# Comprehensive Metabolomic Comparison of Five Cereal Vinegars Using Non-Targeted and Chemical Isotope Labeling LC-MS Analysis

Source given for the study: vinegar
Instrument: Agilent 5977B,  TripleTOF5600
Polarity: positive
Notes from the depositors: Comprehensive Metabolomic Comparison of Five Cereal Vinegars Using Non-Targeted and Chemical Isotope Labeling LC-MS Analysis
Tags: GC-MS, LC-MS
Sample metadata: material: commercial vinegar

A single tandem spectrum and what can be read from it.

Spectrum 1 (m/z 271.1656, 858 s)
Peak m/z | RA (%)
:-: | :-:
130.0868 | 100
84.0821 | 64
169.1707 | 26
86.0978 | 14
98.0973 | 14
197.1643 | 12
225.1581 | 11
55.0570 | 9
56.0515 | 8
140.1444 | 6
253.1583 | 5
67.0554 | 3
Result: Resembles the [M+H]+ spectrum of 1-acetylpiperidine-2-carboxylic acid (CC(=O)N1CCCCC1C(=O)O, m/z 172.0968); the precursor differs by +C5H9NO. (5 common, 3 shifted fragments) That gives C13H22N2O4 ([M+H]+). Treat the relationship as a lead only.
Assigned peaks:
  m/z 67.0554 C5H7+
  m/z 84.0821 C5H10N+
  m/z 130.0868 C6H12NO2+
